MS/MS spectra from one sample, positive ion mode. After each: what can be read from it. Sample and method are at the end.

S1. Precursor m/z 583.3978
121.1008 54 "C9H13+" | 135.1164 33 | 219.1011 145 "C13H15O3+" | 223.0961 80 "C12H15O4+" | 235.0959 229 "C13H15O4+"
239.0912 36 | 271.1321 60 "C17H19O3+" | 275.1633 35 | 283.1322 118 "C18H19O3+" | 289.1427 177 "C17H21O4+"
291.1582 204 "C17H23O4+" | 301.1428 106 "C18H21O4+" | 307.1534 45 "C17H23O5+" | 319.1520 49 "C18H23O5+" | 331.1895 44 "C20H27O4+"
337.1790 40 "C22H25O3+" | 339.1949 59 "C22H27O3+" | 343.1896 85 "C21H27O4+" | 355.1895 213 "C22H27O4+" | 357.2050 94 "C22H29O4+"
359.2202 32 | 361.1998 61 "C21H29O5+" | 373.2000 171 "C22H29O5+" | 375.2159 76 "C22H31O5+" | 379.2098 36
391.2103 999 "C22H31O6+ loss of C14H24" | 445.2573 42 "C26H37O6+ loss of C10H18" | 459.2735 38
Likely formula C36H54O6 ([M+H]+, ion C36H55O6+). Eluted at 9.0 min.

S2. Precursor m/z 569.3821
121.1007 39 | 209.0802 41 "C11H13O4+" | 219.1011 100 "C13H15O3+" | 221.0804 171 "C12H13O4+" | 223.0961 32
261.1116 36 | 271.1319 43 "C17H19O3+" | 275.1273 66 "C16H19O4+" | 277.1426 182 "C16H21O4+" | 283.1323 78 "C18H19O3+"
289.1425 64 "C17H21O4+" | 293.1376 88 "C16H21O5+" | 301.1427 97 "C18H21O4+" | 317.1742 37 | 319.1537 38
323.1631 41 "C21H23O3+" | 329.1741 74 "C20H25O4+" | 339.1942 46 "C22H27O3+" | 341.1739 177 "C21H25O4+" | 345.2052 46 "C21H29O4+"
347.1844 47 "C20H27O5+" | 357.2049 75 "C22H29O4+" | 359.1842 190 "C21H27O5+" | 365.1938 34 | 375.2151 63 "C22H31O5+ loss of C13H22O"
377.1950 999 "C21H29O6+ loss of C14H24" | 445.2562 40 "C26H37O6+ loss of C9H16"
Likely formula C35H52O6 ([M+H]+, ion C35H53O6+). Eluted at 9.1 min.

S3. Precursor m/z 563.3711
133.1009 310 "C10H13+" | 151.0387 78 "C8H7O3+" | 177.0542 390 "C10H9O3+" | 178.0577 209 | 235.0960 124 "C13H15O4+"
287.1273 167 "C17H19O4+" | 289.1429 266 "C17H21O4+" | 291.1581 358 "C17H23O4+" | 299.1267 111 "C18H19O4+" | 307.1532 463 "C17H23O5+"
337.1794 223 "C22H25O3+" | 343.1896 154 "C21H27O4+" | 353.1743 144 "C22H25O4+" | 355.1899 658 "C22H27O4+" | 371.1844 999 "C22H27O5+ loss of C14H24"
393.2415 183 "C26H33O3+ loss of C10H18O2" | 409.2366 166 "C26H33O4+ loss of C10H18O" | 411.2519 96 "C26H35O4+ loss of C10H16O" | 421.2370 336 "C27H33O4+ loss of C9H18O" | 423.2536 101 "C27H35O4+ loss of C9H16O"
425.2289 74 | 427.2457 243 "C26H35O5+ loss of C10H16" | 439.2468 711 "C27H35O5+ loss of C9H16" | 477.2998 133 "C31H41O4+ loss of C5H10O" | 479.3163 111
495.3094 524 "C31H43O5+ loss of C5H8" | 545.3620 159 "C36H49O4+ loss of H2O" | 563.3724 722 "C36H51O5+ (precursor)"
Best ion formula, uncertain: C36H51O5+. Eluted at 9.3 min.

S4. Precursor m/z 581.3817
221.0807 103 "C12H13O4+" | 275.1274 116 "C16H19O4+" | 287.1273 108 "C17H19O4+" | 289.1434 204 "C17H21O4+" | 291.1582 184 "C17H23O4+"
293.1378 93 "C16H21O5+" | 305.1381 137 "C17H21O5+" | 307.1534 303 "C17H23O5+" | 341.1735 203 "C21H25O4+" | 343.1902 129 "C21H27O4+"
355.1901 215 "C22H27O4+" | 359.1848 340 "C21H27O5+" | 361.2003 130 "C21H29O5+" | 371.1852 192 "C22H27O5+" | 373.2000 256 "C22H29O5+"
377.1951 999 "C21H29O6+" | 389.1949 542 "C22H29O6+ loss of C14H24" | 411.2517 148 "C26H35O4+ loss of C10H18O2" | 427.2471 179 "C26H35O5+ loss of C10H18O" | 439.2480 99 "C27H35O5+ loss of C9H18O"
445.2575 143 "C26H37O6+ loss of C10H16" | 457.2584 217 "C27H37O6+ loss of C9H16" | 479.3163 96 | 495.3103 166 "C31H43O5+ loss of C5H10O" | 509.3253 197 "C32H45O5+ loss of C4H8O"
513.3214 267 "C31H45O6+ loss of C5H8" | 563.3745 133 | 581.3813 520 "C36H53O6+ (precursor)"
Best ion formula, uncertain: C36H53O6+. Eluted at 9.1 min.

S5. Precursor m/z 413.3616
95.0850 100 "C7H11+" | 97.0643 37 "C6H9O+" | 97.1007 136 "C7H13+" | 107.0851 34 "C8H11+" | 109.1008 90 "C8H13+"
111.0801 33 "C7H11O+" | 111.1164 72 "C8H15+" | 115.0749 25 "C6H11O2+" | 121.1008 80 "C9H13+" | 123.1165 54 "C9H15+"
125.0957 65 "C8H13O+" | 135.1165 111 "C10H15+" | 139.1115 81 "C9H15O+" | 149.1322 94 "C11H17+" | 153.1270 77 "C10H17O+"
163.1479 67 "C12H19+" | 167.1426 50 "C11H19O+" | 177.1635 48 "C13H21+" | 181.1583 39 "C12H21O+" | 191.1790 38 "C14H23+"
195.1739 29 "C13H23O+" | 205.1949 26 "C15H25+" | 209.1897 31 "C14H25O+" | 289.1425 47 | 303.3040 78 "C22H39+ loss of C3H10O4"
321.3145 162 "C22H41O+ loss of C3H8O3" | 395.3512 126 "C25H47O3+ loss of H2O" | 413.3618 999 "C25H49O4+ (precursor)"
[M+H]+ of MG 22:1, C25H48O4. Eluted at 9.0 min.

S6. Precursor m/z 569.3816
209.0802 49 "C11H13O4+" | 219.1011 92 "C13H15O3+" | 221.0804 171 "C12H13O4+" | 261.1115 51 "C15H17O4+" | 271.1321 63 "C17H19O3+"
275.1273 73 "C16H19O4+" | 277.1429 253 "C16H21O4+" | 283.1323 94 "C18H19O3+" | 289.1428 104 "C17H21O4+" | 293.1378 108 "C16H21O5+"
301.1432 138 "C18H21O4+" | 319.1521 42 "C18H23O5+" | 323.1636 49 "C21H23O3+" | 329.1742 83 "C20H25O4+" | 339.1945 52 "C22H27O3+"
341.1741 196 "C21H25O4+" | 345.2050 61 "C21H29O4+" | 347.1854 46 "C20H27O5+" | 357.2052 176 "C22H29O4+" | 359.1844 434 "C21H27O5+"
375.2154 114 "C22H31O5+ loss of C13H22O" | 377.1952 999 "C21H29O6+ loss of C14H24" | 409.2355 68 "C26H33O4+ loss of C9H20O2" | 415.2478 54 "C25H35O5+ loss of C10H18O" | 427.2473 100 "C26H35O5+ loss of C9H18O"
445.2581 78 "C26H37O6+ loss of C9H16" | 483.3090 45 "C30H43O5+ loss of C5H10O" | 569.3759 46 "C35H53O6+ (precursor)"
Likely formula C35H52O6 ([M+H]+, ion C35H53O6+). Eluted at 9.2 min.

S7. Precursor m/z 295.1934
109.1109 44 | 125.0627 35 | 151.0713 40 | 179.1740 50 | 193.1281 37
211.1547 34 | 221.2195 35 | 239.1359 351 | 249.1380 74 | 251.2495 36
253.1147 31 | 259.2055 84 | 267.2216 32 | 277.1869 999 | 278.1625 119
No annotation. Eluted at 9.3 min.

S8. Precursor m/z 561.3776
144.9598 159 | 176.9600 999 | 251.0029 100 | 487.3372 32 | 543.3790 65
No annotation. Eluted at 9.0 min.

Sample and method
Source given for the study: soil microbial community
MS platform: LTQ Orbitrap Velos Pro
Sample metadata: time: 180 min after wet-up; method: LC-MS/MS positive mode, reversed-phase lipidomics; material: arid grassland soil; treatment: rewetting with water to 19% gravimetric water
Data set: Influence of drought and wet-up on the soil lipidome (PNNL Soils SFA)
